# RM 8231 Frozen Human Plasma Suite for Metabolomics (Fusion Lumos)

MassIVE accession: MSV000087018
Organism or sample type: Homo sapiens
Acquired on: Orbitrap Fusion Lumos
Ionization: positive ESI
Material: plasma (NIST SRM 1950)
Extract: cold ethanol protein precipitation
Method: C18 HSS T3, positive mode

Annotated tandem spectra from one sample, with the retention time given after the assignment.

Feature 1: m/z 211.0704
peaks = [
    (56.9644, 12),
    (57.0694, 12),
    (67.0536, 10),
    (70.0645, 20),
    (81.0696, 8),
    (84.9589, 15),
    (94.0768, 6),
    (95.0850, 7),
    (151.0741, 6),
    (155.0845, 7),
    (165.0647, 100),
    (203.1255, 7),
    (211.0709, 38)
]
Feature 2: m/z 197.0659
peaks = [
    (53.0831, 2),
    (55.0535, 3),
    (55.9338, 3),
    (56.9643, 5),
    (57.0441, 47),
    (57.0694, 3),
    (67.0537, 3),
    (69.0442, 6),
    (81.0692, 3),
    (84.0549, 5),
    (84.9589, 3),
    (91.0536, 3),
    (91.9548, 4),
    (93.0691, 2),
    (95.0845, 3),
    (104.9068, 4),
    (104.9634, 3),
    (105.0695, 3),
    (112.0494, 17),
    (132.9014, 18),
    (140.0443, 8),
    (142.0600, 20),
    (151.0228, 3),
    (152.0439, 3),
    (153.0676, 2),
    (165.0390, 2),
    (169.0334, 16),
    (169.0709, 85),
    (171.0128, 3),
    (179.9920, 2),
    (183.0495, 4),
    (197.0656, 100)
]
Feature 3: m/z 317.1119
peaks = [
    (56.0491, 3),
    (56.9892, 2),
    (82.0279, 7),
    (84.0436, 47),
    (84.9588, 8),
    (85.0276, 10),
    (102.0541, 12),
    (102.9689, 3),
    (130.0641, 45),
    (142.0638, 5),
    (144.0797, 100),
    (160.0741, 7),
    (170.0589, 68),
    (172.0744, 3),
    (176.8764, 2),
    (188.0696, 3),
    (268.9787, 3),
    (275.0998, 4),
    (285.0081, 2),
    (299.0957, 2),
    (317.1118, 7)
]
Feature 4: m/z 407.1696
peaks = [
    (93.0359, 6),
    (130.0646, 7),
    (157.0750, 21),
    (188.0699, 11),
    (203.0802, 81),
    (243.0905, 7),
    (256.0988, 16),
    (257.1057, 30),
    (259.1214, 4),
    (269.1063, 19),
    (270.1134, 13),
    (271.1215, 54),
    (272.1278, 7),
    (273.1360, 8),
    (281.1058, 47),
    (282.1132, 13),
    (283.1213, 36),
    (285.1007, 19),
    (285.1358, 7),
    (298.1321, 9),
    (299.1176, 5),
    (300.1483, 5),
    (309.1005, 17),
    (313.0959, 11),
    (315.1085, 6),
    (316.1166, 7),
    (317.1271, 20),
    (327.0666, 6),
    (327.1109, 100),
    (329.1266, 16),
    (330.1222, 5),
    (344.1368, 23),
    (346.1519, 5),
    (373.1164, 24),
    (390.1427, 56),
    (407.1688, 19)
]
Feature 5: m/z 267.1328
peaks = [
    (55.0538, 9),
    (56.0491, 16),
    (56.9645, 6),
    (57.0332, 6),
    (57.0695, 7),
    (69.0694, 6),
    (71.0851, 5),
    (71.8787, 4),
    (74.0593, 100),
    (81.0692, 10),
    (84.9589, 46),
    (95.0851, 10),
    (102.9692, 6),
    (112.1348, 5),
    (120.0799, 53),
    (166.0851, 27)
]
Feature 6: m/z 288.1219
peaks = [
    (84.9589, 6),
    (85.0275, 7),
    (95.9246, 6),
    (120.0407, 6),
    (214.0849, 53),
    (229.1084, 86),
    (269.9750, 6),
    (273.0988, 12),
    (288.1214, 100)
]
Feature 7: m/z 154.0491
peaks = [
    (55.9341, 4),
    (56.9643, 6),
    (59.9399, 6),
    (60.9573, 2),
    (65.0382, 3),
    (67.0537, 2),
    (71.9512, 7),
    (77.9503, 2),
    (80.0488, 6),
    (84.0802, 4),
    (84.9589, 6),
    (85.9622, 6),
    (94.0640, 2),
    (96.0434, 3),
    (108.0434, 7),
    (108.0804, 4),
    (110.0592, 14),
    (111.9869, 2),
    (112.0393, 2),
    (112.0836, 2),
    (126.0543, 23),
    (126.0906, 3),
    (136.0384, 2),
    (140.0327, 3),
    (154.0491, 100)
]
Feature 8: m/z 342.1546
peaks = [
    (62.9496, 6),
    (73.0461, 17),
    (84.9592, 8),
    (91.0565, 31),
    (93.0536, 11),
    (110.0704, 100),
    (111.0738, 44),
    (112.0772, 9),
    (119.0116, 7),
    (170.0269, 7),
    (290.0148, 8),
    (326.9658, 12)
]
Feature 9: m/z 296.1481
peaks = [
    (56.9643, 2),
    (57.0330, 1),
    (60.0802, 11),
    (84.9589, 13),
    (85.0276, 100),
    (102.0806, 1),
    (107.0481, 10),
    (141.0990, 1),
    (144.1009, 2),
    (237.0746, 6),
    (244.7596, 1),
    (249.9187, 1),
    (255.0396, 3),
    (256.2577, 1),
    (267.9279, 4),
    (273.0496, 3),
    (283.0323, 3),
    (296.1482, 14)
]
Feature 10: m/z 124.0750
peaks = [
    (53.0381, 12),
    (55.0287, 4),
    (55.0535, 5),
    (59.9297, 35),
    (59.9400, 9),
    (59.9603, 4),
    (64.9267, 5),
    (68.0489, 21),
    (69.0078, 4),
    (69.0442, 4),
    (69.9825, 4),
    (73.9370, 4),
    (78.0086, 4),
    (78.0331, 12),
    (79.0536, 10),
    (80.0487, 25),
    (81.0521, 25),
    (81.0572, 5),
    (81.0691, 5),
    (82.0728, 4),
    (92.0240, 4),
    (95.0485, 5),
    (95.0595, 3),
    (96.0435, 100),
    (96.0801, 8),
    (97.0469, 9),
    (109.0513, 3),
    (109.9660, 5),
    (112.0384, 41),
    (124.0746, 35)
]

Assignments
1 (211.0704): Tentative composition C9H11N2O4+. Class: Carboxylic acids and derivatives. Estimated probability 0.60. Retention time: 5.2 min.
Peak formulas, by exact mass: m/z 67.0536 C5H7+; m/z 70.0645 C4H8N+; m/z 81.0696 C6H9+; m/z 95.0850 C7H11+; m/z 165.0647 C8H9N2O2+ (loss of CH2O2); m/z 211.0709 C9H11N2O4+ (precursor)
2 (197.0659): Formula C7H8N4O3, ion [M+H]+. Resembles 1,3-dimethyluric acid (Cn1c(=O)c2[nH]c(=O)[nH]c2n(C)c1=O) but not peak for peak; possibly an isomer. Belongs to Organoheterocyclic compounds / Imidazopyrimidines. Retention time: 6.0 min.
Peak formulas, by exact mass: m/z 57.0441 C2H5N2+; m/z 69.0442 C3H5N2+; m/z 112.0494 C4H6N3O+ (loss of C3H3NO2); m/z 140.0443 C5H6N3O2+ (loss of C2H3NO); m/z 142.0600 C5H8N3O2+ (loss of C2HNO); m/z 152.0439 C6H6N3O2+ (loss of CH3NO); m/z 169.0709 C6H9N4O2+ (loss of CO); m/z 197.0656 C7H9N4O3+ (precursor)
3 (317.1119): Ion formula C16H17N2O5+; adduct and structure open. Class: Carboxylic acids and derivatives. Retention time: 6.3 min.
Candidates for C16H18N2O6 [M+H-H2O]+, with the chance of each: O=C(O)CCC(NC(=O)C(O)Cc1c[nH]c2ccccc12)C(=O)O (in silico) 16%; O=C(O)CCC(NC(Cc1c[nH]c2ccccc12)C(=O)O)C(=O)O 3%; not listed 81%
Peak formulas, by exact mass: m/z 82.0279 C4H4NO+; m/z 84.0436 C4H6NO+; m/z 85.0276 C4H5O2+; m/z 102.0541 C4H8NO2+; m/z 130.0641 C9H8N+; m/z 142.0638 C10H8N+; m/z 144.0797 C10H10N+; m/z 160.0741 C10H10NO+; m/z 170.0589 C11H8NO+; m/z 317.1118 C16H17N2O5+ (precursor)
4 (407.1696): Likely formula C22H22N4O4 ([M+H]+, ion C22H23N4O4+). Retention time: 6.5 min.
Candidates for C22H22N4O4 [M+H]+, with the chance of each: NC(Cc1c(-c2[nH]c3ccccc3c2CC(N)C(=O)O)[nH]c2ccccc12)C(=O)O 48%; CC(N)(C(=O)O)c1c(-n2cc(CC(N)C(=O)O)c3ccccc32)[nH]c2ccccc12 8%; not listed 44%
Peak formulas, by exact mass: m/z 130.0646 C9H8N+; m/z 157.0750 C10H9N2+; m/z 188.0699 C11H10NO2+; m/z 203.0802 C11H11N2O2+; m/z 243.0905 C17H11N2+; m/z 257.1057 C18H13N2+; m/z 259.1214 C18H15N2+; m/z 270.1134 C19H14N2+•; m/z 271.1215 C19H15N2+; m/z 273.1360 C19H17N2+; m/z 281.1058 C20H13N2+; m/z 282.1132 C20H14N2+•; m/z 283.1213 C20H15N2+; m/z 285.1007 C19H13N2O+; m/z 285.1358 C20H17N2+; m/z 298.1321 C20H16N3+; m/z 300.1483 C20H18N3+; m/z 309.1005 C21H13N2O+ (loss of CH10N2O3); m/z 313.0959 C20H13N2O2+ (loss of C2H10N2O2); m/z 317.1271 C20H17N2O2+ (loss of C2H6N2O2); m/z 327.1109 C21H15N2O2+ (loss of CH8N2O2); m/z 329.1266 C21H17N2O2+ (loss of CH6N2O2); m/z 344.1368 C21H18N3O2+ (loss of CH5NO2); m/z 346.1519 C21H20N3O2+ (loss of CH3NO2); m/z 390.1427 C22H20N3O4+ (loss of NH3); m/z 407.1688 C22H23N4O4+ (precursor)
5 (267.1328): Likely formula C13H18N2O4 ([M+H]+, ion C13H19N2O4+). Class: Carboxylic acids and derivatives. Estimated probability 0.95. Retention time: 6.7 min.
Candidates for C13H18N2O4 [M+H]+, with the chance of each: H-Thr-Phe-OH, CC(O)C(N)C(=O)NC(Cc1ccccc1)C(=O)O 23%; not listed 77%
Peak formulas, by exact mass: m/z 55.0538 C4H7+; m/z 56.0491 C3H6N+; m/z 57.0332 C3H5O+; m/z 57.0695 C4H9+; m/z 69.0694 C5H9+; m/z 71.0851 C5H11+; m/z 74.0593 C3H8NO+; m/z 81.0692 C6H9+; m/z 95.0851 C7H11+; m/z 120.0799 C8H10N+; m/z 166.0851 C9H12NO2+
6 (288.1219): Ion formula C16H18NO4+; adduct and structure open. Estimated probability 1.00. Retention time: 4.9 min.
Peak formulas, by exact mass: m/z 85.0275 C4H5O2+; m/z 214.0849 C13H12NO2+ (loss of C3H6O2); m/z 229.1084 C14H15NO2+•; m/z 288.1214 C16H18NO4+ (precursor)
7 (154.0491): Ion formula C7H8NO3+; adduct and structure open. Retention time: 5.5 min.
Peak formulas, by exact mass: m/z 65.0382 C5H5+ (loss of C2H3NO3); m/z 67.0537 C5H7+ (loss of C2HNO3); m/z 80.0488 C5H6N+ (loss of C2H2O3); m/z 96.0434 C5H6NO+ (loss of C2H2O2); m/z 108.0434 C6H6NO+ (loss of CH2O2); m/z 110.0592 C6H8NO+ (loss of CO2); m/z 112.0393 C5H6NO2+ (loss of C2H2O); m/z 126.0543 C6H8NO2+ (loss of CO); m/z 136.0384 C7H6NO2+ (loss of H2O); m/z 140.0327 C6H6NO3+ (loss of CH2); m/z 154.0491 C7H8NO3+ (precursor)
8 (342.1546): Ion formula C17H20N5O3+; adduct and structure open. Class: Carboxylic acids and derivatives. Estimated probability 1.00. Retention time: 5.1 min.
Peak formulas, by exact mass: m/z 93.0536 C3H9O3+; m/z 110.0704 C5H8N3+
9 (296.1481): Ion formula C15H22NO5+; adduct and structure open. Class: Fatty Acyls. Estimated probability 1.00. Retention time: 6.1 min.
Candidates for C15H21NO5 [M+H]+, with the chance of each: 4-hydroxyphenylacetoylcarnitine, C[N+](C)(C)CC(CC(=O)[O-])OC(=O)Cc1ccc(O)cc1 28%; C[N+](C)(C)CC(CC(=O)[O-])OC(=O)Cc1cccc(O)c1 (in silico) 3%; not listed 69%
Peak formulas, by exact mass: m/z 60.0802 C3H10N+; m/z 85.0276 C4H5O2+; m/z 107.0481 C7H7O+; m/z 237.0746 C12H13O5+ (loss of C3H9N); m/z 296.1482 C15H22NO5+ (precursor)
10 (124.0750): Ion formula C7H10NO+; adduct and structure open. Estimated probability 0.92. Retention time: 4.8 min.
Peak formulas, by exact mass: m/z 53.0381 C4H5+ (loss of C3H5NO); m/z 55.0535 C4H7+ (loss of C3H3NO); m/z 68.0489 C4H6N+ (loss of C3H4O); m/z 78.0331 C5H4N+ (loss of C2H6O); m/z 79.0536 C6H7+ (loss of CH3NO); m/z 80.0487 C5H6N+ (loss of C2H4O); m/z 81.0691 C6H9+ (loss of HNCO); m/z 95.0485 C6H7O+ (loss of CH3N); m/z 96.0435 C5H6NO+ (loss of C2H4); m/z 96.0801 C6H10N+ (loss of CO); m/z 124.0746 C7H10NO+ (precursor)
